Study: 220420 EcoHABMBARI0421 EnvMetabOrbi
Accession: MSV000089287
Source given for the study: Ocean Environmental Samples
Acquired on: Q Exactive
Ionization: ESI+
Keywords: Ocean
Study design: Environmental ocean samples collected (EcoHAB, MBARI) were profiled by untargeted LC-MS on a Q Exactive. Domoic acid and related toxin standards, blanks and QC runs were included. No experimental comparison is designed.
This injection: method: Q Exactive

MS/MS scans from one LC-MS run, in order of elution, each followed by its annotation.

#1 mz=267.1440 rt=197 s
[75.0444, 0.129] <C3H7O2+>,[87.0442, 0.069] <C4H7O2+>,[89.0599, 0.209] <C4H9O2+>,[97.0650, 0.048] <C6H9O+>,[113.0599, 0.042] <C6H9O2+>,[115.0755, 0.126] <C6H11O2+>,[117.0548, 1.000] <C5H9O3+>,[131.0706, 0.038],[133.0862, 0.236] <C6H13O3+>,[173.1175, 0.044] <C9H17O3+>
C11H23O7+; most likely C11H22O7 as [M+H]+. No structure assigned. Likely class: Carboxylic acids and derivatives.
Structure candidates for C11H22O7 [M+H]+, most likely first: 37% COC(=O)COCCOCCOCCOCCO; 63% not listed

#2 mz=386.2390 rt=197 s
[87.0443, 0.560] <C4H7O2+>,[89.0598, 0.545] <C4H9O2+>,[103.0390, 1.000] <C4H7O3+>,[131.0704, 0.176] <C6H11O3+>,[133.0861, 0.590] <C6H13O3+>,[147.0651, 0.168] <C6H11O4+>,[175.0965, 0.140] <C8H15O4+>,[177.1125, 0.118] <C8H17O4+>,[341.1806, 0.707] <C14H29O9+>,[386.2381, 0.150] <precursor>
C16H36NO9+; most likely C16H32O9 as [M+NH4]+. No structure assigned.
Structure candidates for C16H32O9 [M+NH4]+, most likely first: 14% CCOC(=O)COCCOCCOCCOCCOCCOCCO; 86% not listed

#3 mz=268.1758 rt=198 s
[87.0443, 1.000] <C4H7O2+>,[89.0599, 0.619] <C4H9O2+>,[103.0755, 0.106] <C5H11O2+>,[131.0704, 0.469] <C6H11O3+>,[133.0860, 0.250] <C6H13O3+>,[175.0968, 0.241] <C8H15O4+>,[177.1125, 0.136] <C8H17O4+>,[219.1231, 0.081] <C10H19O5+>,[251.1491, 0.165] <C11H23O6+>,[268.1750, 0.121] <precursor>
C11H26NO6+; most likely C11H22O6 as [M+NH4]+. No structure assigned.
Structure candidates for C11H22O6 [M+NH4]+, most likely first: 22% COCCOCCOCCOCCOCC=O; 14% methyl 3-[2-[2-(2-methoxyethoxy)ethoxy]ethoxy]propanoate, COCCOCCOCCOCCC(=O)OC; 64% not listed

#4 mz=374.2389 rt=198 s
[87.0443, 1.000] <C4H7O2+>,[89.0599, 0.555] <C4H9O2+>,[121.0860, 0.091] <C5H13O3+>,[131.0704, 0.362] <C6H11O3+>,[133.0860, 0.380] <C6H13O3+>,[175.0965, 0.117] <C8H15O4+>,[177.1127, 0.090] <C8H17O4+>,[195.1228, 0.092] <C8H19O5+>,[207.1225, 0.151],[283.1750, 0.105] <C12H27O7+>
C15H36NO9+; most likely C15H32O9 as [M+NH4]+. No structure assigned. Likely class: Organooxygen compounds.
Structure candidates for C15H32O9 [M+NH4]+, most likely first: 16% OCCOCCOCCOCCOCCOCCOCC(O)CO; 84% not listed

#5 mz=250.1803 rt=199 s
[91.0544, 0.537] <C7H7+>,[158.1179, 0.264] <C8H16NO2+>,[250.1806, 1.000] <precursor>
C15H24NO2+; most likely C15H24NO2 as [M]+. No structure assigned.
Structure candidates, most likely first: 21% C[N+](C)(CCCCCC(=O)O)Cc1ccccc1 as [M]+ (in silico); 3% 8-(benzylamino)octanoic acid, O=C(O)CCCCCCCNCc1ccccc1 as [M+H]+; 76% not listed

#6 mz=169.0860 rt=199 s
[81.0701, 0.380] <C6H9+>,[95.0856, 0.231] <C7H11+>,[100.1122, 0.146],[107.0856, 0.220] <C8H11+>,[109.0649, 0.830] <C7H9O+>,[111.0442, 0.317] <C6H7O2+>,[123.0805, 0.597] <C8H11O+>,[125.1074, 0.273],[151.0755, 0.608] <C9H11O2+>,[169.0861, 1.000] <precursor>
The ion is C9H13O3+.
Structure candidates for C9H12O3 [M+H]+, most likely first: 18% 3-methyl-2-(3-oxobutyl)-2H-furan-5-one, CC(=O)CCC1OC(=O)C=C1C; 4% Epoxyoxophorone, CC1(C)CC(=O)C2OC2(C)C1=O; 3% 2-(3-oxobutyl)cyclopentane-1,3-dione, CC(=O)CCC1C(=O)CCC1=O; 3% CC(=O)CCC1=C(C)COC1=O (in silico); 72% not listed

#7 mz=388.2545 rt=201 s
[87.0442, 0.042] <C4H7O2+>,[89.0598, 1.000] <C4H9O2+ (*CCOCCO)>,[133.0860, 0.703] <C6H13O3+ (*CCOCCOCCO)>,[177.1123, 0.185] <C8H17O4+ (*CCOCCOCCOCCO)>,[221.1387, 0.030],[283.1753, 0.034],[327.2017, 0.029],[371.2281, 0.283] <C16H35O9+>
Best structure, with high confidence: Octaethylene glycol, OCCOCCOCCOCCOCCOCCOCCOCCO (C16H34O9, [M+NH4]+). Likely class: Organooxygen compounds.
Structure candidates for C16H34O9 [M+NH4]+, most likely first: 91% Octaethylene glycol, OCCOCCOCCOCCOCCOCCOCCOCCO; 9% not listed

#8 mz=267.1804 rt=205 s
[75.0444, 0.552] <C3H7O2+>,[89.0599, 1.000] <C4H9O2+>,[91.0391, 0.110] <C3H7O3+>,[97.0651, 0.184] <C6H9O+>,[103.0753, 0.137] <C5H11O2+>,[115.0756, 0.204] <C6H11O2+>,[133.0861, 0.972] <C6H13O3+>,[151.0970, 0.198] <C6H15O4+>,[173.1178, 0.107] <C9H17O3+>,[267.1818, 0.286] <precursor>
C12H27O6+; most likely C12H26O6 as [M+H]+. No structure assigned.

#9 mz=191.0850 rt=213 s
[101.0597, 0.118] <C5H9O2+>,[102.0373, 0.172] <C4H8NS+>,[103.0213, 0.548] <C4H7OS+>,[114.0377, 0.150] <C5H8NS+>,[114.0551, 1.000] <C5H8NO2+>,[120.0479, 0.580] <C4H10NOS+>,[132.0478, 0.131] <C5H10NOS+>,[149.0746, 0.499] <C5H13N2OS+>,[174.0584, 0.128] <C7H12NO2S+>,[191.0847, 0.546] <precursor>
The ion is C7H15N2O2S+. Likely class: Carboxylic acids and derivatives.

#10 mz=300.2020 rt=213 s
[87.0443, 1.000] <C4H7O2+>,[89.0599, 0.592] <C4H9O2+>,[103.0756, 0.093] <C5H11O2+>,[131.0705, 0.445] <C6H11O3+>,[133.0861, 0.232] <C6H13O3+>,[175.0967, 0.209],[177.1124, 0.127],[219.1224, 0.105] <C10H19O5+>,[251.1495, 0.151] <C11H23O6+>,[269.1599, 0.105] <C11H25O7+>
C12H30NO7+; most likely C12H26O7 as [M+NH4]+. No structure assigned. Likely class: Organooxygen compounds.
Structure candidates for C12H26O7 [M+NH4]+, most likely first: 27% COC(COCCOCCOCCOCCO)OC; 73% not listed

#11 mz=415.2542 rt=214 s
[80.9480, 0.059],[87.0441, 0.068] <C4H7O2+>,[89.0599, 1.000] <C4H9O2+ (*CCOCCO)>,[91.8922, 0.031],[133.0861, 0.621] <C6H13O3+ (*CCOCCOCCO)>,[177.1120, 0.115] <C8H17O4+ (*CCOCCOCCOCCO)>,[185.0818, 0.024],[186.0839, 0.032],[312.9250, 0.025]
Best structure, with high confidence: Nonaethylene glycol, OCCOCCOCCOCCOCCOCCOCCOCCOCCO (C18H38O10, [M+H]+). Likely class: Organooxygen compounds.
Structure candidates for C18H38O10 [M+H]+, most likely first: 92% Nonaethylene glycol, OCCOCCOCCOCCOCCOCCOCCOCCOCCO; 8% not listed

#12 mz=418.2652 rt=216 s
[87.0443, 1.000] <C4H7O2+>,[89.0599, 0.642] <C4H9O2+>,[103.0755, 0.077] <C5H11O2+>,[113.0597, 0.069] <C6H9O2+>,[131.0706, 0.344] <C6H11O3+>,[133.0861, 0.431] <C6H13O3+>,[175.0966, 0.178] <C8H15O4+>,[177.1126, 0.124] <C8H17O4+>,[239.1490, 0.079] <C10H23O6+>,[327.2019, 0.067] <C14H31O8+>
C17H40NO10+; most likely C17H36O10 as [M+NH4]+. No structure assigned.

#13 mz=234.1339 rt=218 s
[83.0857, 0.112] <C6H11+>,[97.1014, 0.127] <C7H13+>,[125.0963, 0.350] <C8H13O+>,[143.1070, 0.150] <C8H15O2+>,[153.0913, 0.678] <C9H13O2+>,[171.1019, 0.323] <C9H15O3+>,[173.0812, 0.093] <C8H13O4+>,[181.0862, 0.073] <C10H13O3+>,[199.0968, 1.000] <C10H15O4+>,[217.1075, 0.299] <C10H17O5+>
The ion is C10H20NO5+.

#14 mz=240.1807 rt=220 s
[89.0597, 0.044] <C4H9O2+ (*COCCOC)>,[103.0755, 1.000] <C5H11O2+ (*CCOCCOC)>,[133.0860, 0.037],[138.0915, 0.045],[147.1017, 0.173] <C7H15O3+ (*CCOCCOCCOC)>,[223.1543, 0.161] <C10H23O5+>
Best structure, with high confidence: Tetraglyme, COCCOCCOCCOCCOC (C10H22O5, [M+NH4]+). Likely class: Organooxygen compounds.
Structure candidates for C10H22O5 [M+NH4]+, most likely first: 97% Tetraglyme, COCCOCCOCCOCCOC; 3% not listed

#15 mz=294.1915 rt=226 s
[83.0494, 1.000] <C5H7O+>,[87.0443, 0.023],[89.0599, 0.211] <C4H9O2+>,[107.0704, 0.029],[133.0861, 0.135] <C6H13O3+>,[151.0968, 0.030],[177.1115, 0.026],[195.1229, 0.517] <C8H19O5+>,[203.1066, 0.029],[221.1177, 0.085]
Best ion formula, uncertain: C13H28NO6+.

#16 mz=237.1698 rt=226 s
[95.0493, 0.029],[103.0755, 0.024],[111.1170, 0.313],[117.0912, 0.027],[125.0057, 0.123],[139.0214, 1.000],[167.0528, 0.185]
No confident match or formula.

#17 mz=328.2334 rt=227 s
[87.0443, 0.207] <C4H7O2+>,[89.0599, 1.000] <C4H9O2+>,[98.9843, 0.060],[103.0755, 0.120] <C5H11O2+>,[133.0860, 0.521] <C6H13O3+>,[147.1018, 0.140] <C7H15O3+>,[177.1125, 0.122] <C8H17O4+>,[195.1229, 0.266] <C8H19O5+>,[253.1645, 0.108] <C11H25O6+>,[311.2069, 0.285] <C14H31O7+>
C14H34NO7+; most likely C14H30O7 as [M+NH4]+. No structure assigned. Likely class: Organooxygen compounds.
Structure candidates for C14H30O7 [M+NH4]+, most likely first: 10% OCCCOCCOCCOCCOCCOCCCO; 5% OCCCOCCCOCCOCCOCCOCCO (in silico); 4% CC(O)COC(C)COCCOCCOCCOCCO (in silico); 81% not listed

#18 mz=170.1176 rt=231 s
[79.0545, 0.392] <C6H7+>,[83.0857, 0.511] <C6H11+>,[93.0701, 0.194] <C7H9+>,[97.1013, 1.000] <C7H13+>,[107.0857, 0.927] <C8H11+>,[124.1123, 0.482] <C8H14N+>,[125.0963, 0.860] <C8H13O+>,[135.0806, 0.421] <C9H11O+>,[142.1229, 0.300] <C8H16NO+>,[170.1177, 0.688] <precursor>
The ion is C9H16NO2+.

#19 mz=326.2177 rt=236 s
[87.0443, 0.117] <C4H7O2+>,[89.0599, 1.000] <C4H9O2+>,[115.0756, 0.052] <C6H11O2+>,[131.0702, 0.026],[133.0861, 0.839] <C6H13O3+>,[177.1125, 0.124] <C8H17O4+>,[221.1388, 0.043] <C10H21O5+>,[309.1920, 0.059] <C14H29O7+>,[326.2178, 0.645] <precursor>
C14H32NO7+; most likely C14H28O7 as [M+NH4]+. No structure assigned.
Structure candidates, most likely first: 45% 21-Crown-7, C1COCCOCCOCCOCCOCCOCCO1 as [M+NH4]+; 12% C=COCCOCCOCCOCCOCCOCCO as [M+NH4]+; 7% 2-methyl-1,3,6,9,12,15,18-heptaoxacycloicosane, CC1OCCOCCOCCOCCOCCOCCO1 as [M+NH4]+; 3% NCCOCCOCCOCCOCCOCCOCCO as [M+H]+; 33% not listed

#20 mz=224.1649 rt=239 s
[131.0732, 0.033],[132.0810, 0.029],[134.0965, 0.031],[144.0810, 0.025],[145.0889, 0.130] <C10H11N+•>,[146.0967, 0.437] <C10H12N+>,[159.1046, 0.047],[165.0550, 0.024],[174.1280, 0.213] <C12H16N+>,[206.1543, 1.000] <C13H20NO+>
C13H22NO2+; most likely C13H21NO2 as [M+H]+. No structure assigned.
Structure candidates for C13H21NO2 [M+H]+, most likely first: 8% [2-[ethyl(2-methoxyethyl)amino]-5-methylphenyl]methanol, CCN(CCOC)c1ccc(C)cc1CO; 5% 1-(2-ethyl-6-methylanilino)-3-methoxypropan-2-ol, CCc1cccc(C)c1NCC(O)COC; 87% not listed
